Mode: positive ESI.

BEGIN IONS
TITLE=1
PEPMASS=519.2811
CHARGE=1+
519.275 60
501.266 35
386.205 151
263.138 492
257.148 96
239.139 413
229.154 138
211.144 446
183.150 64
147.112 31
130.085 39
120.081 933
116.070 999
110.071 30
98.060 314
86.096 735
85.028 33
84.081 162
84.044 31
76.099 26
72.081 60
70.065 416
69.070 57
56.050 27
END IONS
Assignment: Ion C26H39N4O7+, likely [M+H]+ of C26H38N4O7; structure open. Likely class: Carboxylic acids and derivatives. Retention time: 4.2 min.
Assigned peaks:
  m/z 519.275 C26H39N4O7+ precursor
  m/z 386.205 C21H28N3O4+
  m/z 263.138 C14H19N2O3+
  m/z 257.148 C12H21N2O4+
  m/z 239.139 C12H19N2O3+
  m/z 229.154 C11H21N2O3+
  m/z 211.144 C11H19N2O2+
  m/z 183.150 C10H19N2O+
  m/z 120.081 C8H10N+
  m/z 116.070 C5H10NO2+
  m/z 98.060 C5H8NO+
  m/z 86.096 C5H12N+
  m/z 84.081 C5H10N+
  m/z 72.081 C4H10N+
  m/z 70.065 C4H8N+
  m/z 69.070 C5H9+

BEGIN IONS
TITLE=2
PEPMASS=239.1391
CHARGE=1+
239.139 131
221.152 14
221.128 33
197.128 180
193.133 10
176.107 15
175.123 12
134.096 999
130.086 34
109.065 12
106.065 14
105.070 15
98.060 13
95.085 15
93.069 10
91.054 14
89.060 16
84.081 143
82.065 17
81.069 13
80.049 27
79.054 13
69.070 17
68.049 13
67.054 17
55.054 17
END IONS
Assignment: Ion formula probably C12H19N2O3+. Retention time: 4.2 min.
Assigned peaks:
  m/z 239.139 C12H19N2O3+ precursor
  m/z 197.128 C10H17N2O2+ loss of C2H2O
  m/z 134.096 C9H12N+
  m/z 84.081 C5H10N+

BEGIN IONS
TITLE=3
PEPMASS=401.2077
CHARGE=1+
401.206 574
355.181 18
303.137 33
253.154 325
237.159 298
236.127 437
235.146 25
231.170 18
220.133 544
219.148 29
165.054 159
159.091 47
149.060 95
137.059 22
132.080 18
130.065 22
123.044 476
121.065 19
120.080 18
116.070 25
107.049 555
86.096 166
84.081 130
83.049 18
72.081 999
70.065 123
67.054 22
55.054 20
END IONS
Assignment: Ion C22H29N2O5+, likely [M+H]+ of C22H28N2O5; structure open. Likely class: Phenols. Retention time: 4.2 min.
Assigned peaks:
  m/z 401.206 C22H29N2O5+ precursor
  m/z 253.154 C13H21N2O3+
  m/z 237.159 C13H21N2O2+
  m/z 236.127 C13H18NO3+
  m/z 220.133 C13H18NO2+
  m/z 165.054 C9H9O3+
  m/z 159.091 C10H11N2+
  m/z 149.060 C9H9O2+
  m/z 123.044 C7H7O2+
  m/z 107.049 C7H7O+
  m/z 86.096 C5H12N+
  m/z 84.081 C5H10N+
  m/z 72.081 C4H10N+
  m/z 70.065 C4H8N+
Possible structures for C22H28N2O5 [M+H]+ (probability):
  O=C(CCc1ccc(O)cc1)NCCCCNC(=O)CCc1ccc(O)c(O)c1 (in silico) (0.21)
  something else (0.79)

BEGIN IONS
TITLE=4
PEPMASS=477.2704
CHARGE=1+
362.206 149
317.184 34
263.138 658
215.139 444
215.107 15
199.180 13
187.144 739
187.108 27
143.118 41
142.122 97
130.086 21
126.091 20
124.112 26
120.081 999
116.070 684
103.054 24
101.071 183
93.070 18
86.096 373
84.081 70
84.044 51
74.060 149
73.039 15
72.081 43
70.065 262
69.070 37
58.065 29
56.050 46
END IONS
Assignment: Ion C24H37N4O6+, likely [M+H]+ of C24H36N4O6; structure open. Likely class: Polypeptides. Retention time: 4.2 min.
Assigned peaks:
  m/z 362.206 C19H28N3O4+
  m/z 263.138 C14H19N2O3+
  m/z 215.139 C10H19N2O3+
  m/z 187.144 C9H19N2O2+
  m/z 143.118 C7H15N2O+
  m/z 142.122 C8H16NO+
  m/z 120.081 C8H10N+
  m/z 116.070 C5H10NO2+
  m/z 101.071 C4H9N2O+
  m/z 86.096 C5H12N+
  m/z 84.081 C5H10N+
  m/z 84.044 C4H6NO+
  m/z 74.060 C3H8NO+
  m/z 72.081 C4H10N+
  m/z 70.065 C4H8N+
  m/z 56.050 C3H6N+
Possible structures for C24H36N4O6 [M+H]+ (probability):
  CCC(C)C(NC(=O)C(N)C(C)O)C(=O)NC(Cc1ccccc1)C(=O)N1CCCC1C(=O)O (in silico) (0.19)
  CC(C)CC(NC(=O)C(N)C(C)O)C(=O)NC(Cc1ccccc1)C(=O)N1CCCC1C(=O)O (in silico) (0.03)
  something else (0.78)

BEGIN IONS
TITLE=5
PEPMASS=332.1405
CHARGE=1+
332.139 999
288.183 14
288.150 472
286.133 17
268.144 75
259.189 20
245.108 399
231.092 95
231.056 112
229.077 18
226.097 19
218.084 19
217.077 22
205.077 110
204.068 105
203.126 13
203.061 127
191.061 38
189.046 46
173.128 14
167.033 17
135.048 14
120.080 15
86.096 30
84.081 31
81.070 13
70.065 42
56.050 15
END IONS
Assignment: Ion C17H19FN3O3+, likely [M+H]+ of C17H18FN3O3; structure open. Likely class: Quinolines and derivatives. Retention time: 4.2 min.
Assigned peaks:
  m/z 332.139 C17H19FN3O3+ precursor
  m/z 288.150 C16H19FN3O+ loss of CO2
  m/z 231.056 C12H8FN2O2+
  m/z 205.077 C11H10FN2O+
  m/z 191.061 C10H8FN2O+
  m/z 189.046 C10H6FN2O+
  m/z 86.096 C5H12N+
  m/z 84.081 C5H10N+
  m/z 70.065 C4H8N+

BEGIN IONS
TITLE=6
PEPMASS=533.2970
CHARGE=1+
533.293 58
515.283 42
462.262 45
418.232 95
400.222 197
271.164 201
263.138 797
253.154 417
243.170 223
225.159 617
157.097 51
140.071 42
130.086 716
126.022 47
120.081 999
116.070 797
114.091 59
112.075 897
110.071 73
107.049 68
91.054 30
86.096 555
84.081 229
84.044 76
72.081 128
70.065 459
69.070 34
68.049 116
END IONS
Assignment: Ion C27H41N4O7+, likely [M+H]+ of C27H40N4O7; structure open. Retention time: 4.2 min.
Assigned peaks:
  m/z 533.293 C27H41N4O7+ precursor
  m/z 515.283 C27H39N4O6+ loss of H2O
  m/z 418.232 C22H32N3O5+
  m/z 400.222 C22H30N3O4+
  m/z 271.164 C13H23N2O4+
  m/z 263.138 C14H19N2O3+
  m/z 253.154 C13H21N2O3+
  m/z 243.170 C12H23N2O3+
  m/z 225.159 C12H21N2O2+
  m/z 157.097 C7H13N2O2+
  m/z 140.071 C7H10NO2+
  m/z 130.086 C6H12NO2+
  m/z 120.081 C8H10N+
  m/z 116.070 C5H10NO2+
  m/z 114.091 C6H12NO+
  m/z 112.075 C6H10NO+
  m/z 110.071 C5H8N3+
  m/z 107.049 C7H7O+
  m/z 86.096 C5H12N+
  m/z 84.081 C5H10N+
  m/z 84.044 C4H6NO+
  m/z 72.081 C4H10N+
  m/z 70.065 C4H8N+
  m/z 68.049 C4H6N+

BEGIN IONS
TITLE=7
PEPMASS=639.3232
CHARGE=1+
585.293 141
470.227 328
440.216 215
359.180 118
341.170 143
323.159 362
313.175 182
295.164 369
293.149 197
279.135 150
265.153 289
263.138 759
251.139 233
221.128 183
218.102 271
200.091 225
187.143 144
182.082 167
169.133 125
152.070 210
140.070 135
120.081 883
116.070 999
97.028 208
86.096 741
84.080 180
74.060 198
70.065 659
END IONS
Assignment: Ion C30H47N4O11+, likely [M+H]+ of C30H46N4O11; structure open. Likely class: Carboxylic acids and derivatives. Retention time: 4.2 min.
Assigned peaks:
  m/z 585.293 C30H41N4O8+ loss of 3 H2O
  m/z 359.180 C16H27N2O7+
  m/z 341.170 C16H25N2O6+
  m/z 323.159 C16H23N2O5+
  m/z 313.175 C15H25N2O5+
  m/z 295.164 C15H23N2O4+
  m/z 293.149 C15H21N2O4+
  m/z 279.135 C14H19N2O4+
  m/z 265.153 C14H21N2O3+
  m/z 263.138 C14H19N2O3+
  m/z 251.139 C13H19N2O3+
  m/z 221.128 C12H17N2O2+
  m/z 218.102 C9H16NO5+
  m/z 200.091 C9H14NO4+
  m/z 187.143 C9H19N2O2+
  m/z 182.082 C9H12NO3+
  m/z 169.133 C9H17N2O+
  m/z 152.070 C8H10NO2+
  m/z 140.070 C7H10NO2+
  m/z 120.081 C8H10N+
  m/z 116.070 C5H10NO2+
  m/z 97.028 C5H5O2+
  m/z 86.096 C5H12N+
  m/z 84.080 C5H10N+
  m/z 74.060 C3H8NO+
  m/z 70.065 C4H8N+
Possible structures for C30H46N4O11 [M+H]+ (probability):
  CCC(C)C(NC(=O)C(NCC(=O)C(O)C(O)C(O)CO)C(C)O)C(=O)NC(Cc1ccccc1)C(=O)N1CCCC1C(=O)O (in silico) (0.22)
  something else (0.78)

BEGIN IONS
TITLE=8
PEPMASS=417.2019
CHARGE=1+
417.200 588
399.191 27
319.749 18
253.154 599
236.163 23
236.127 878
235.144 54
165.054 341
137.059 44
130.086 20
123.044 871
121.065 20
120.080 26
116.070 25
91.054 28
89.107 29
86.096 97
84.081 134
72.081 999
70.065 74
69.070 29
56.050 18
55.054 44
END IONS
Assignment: Ion C22H29N2O6+, likely [M+H]+ of C22H28N2O6; structure open. Likely class: Phenols. Retention time: 4.2 min.
Assigned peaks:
  m/z 417.200 C22H29N2O6+ precursor
  m/z 253.154 C13H21N2O3+
  m/z 236.127 C13H18NO3+
  m/z 235.144 C13H19N2O2+
  m/z 165.054 C9H9O3+
  m/z 137.059 C8H9O2+
  m/z 123.044 C7H7O2+
  m/z 86.096 C5H12N+
  m/z 84.081 C5H10N+
  m/z 72.081 C4H10N+
  m/z 70.065 C4H8N+
  m/z 55.054 C4H7+
Possible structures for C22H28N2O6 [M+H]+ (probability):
  O=C(CCc1ccc(O)c(O)c1)NCCCCNC(=O)CCc1ccc(O)c(O)c1 (in silico) (0.20)
  O=C(CCc1ccc(O)cc1O)NCCCCNC(=O)CCc1ccc(O)cc1O (0.04)
  something else (0.76)

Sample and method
Species: Mus musculus
MS platform: Q Exactive
Sample: material: feces; strain: C57BL/6J; method: Q Exactive
Project: Hyperglycemic Gut Antibiotic Resilience
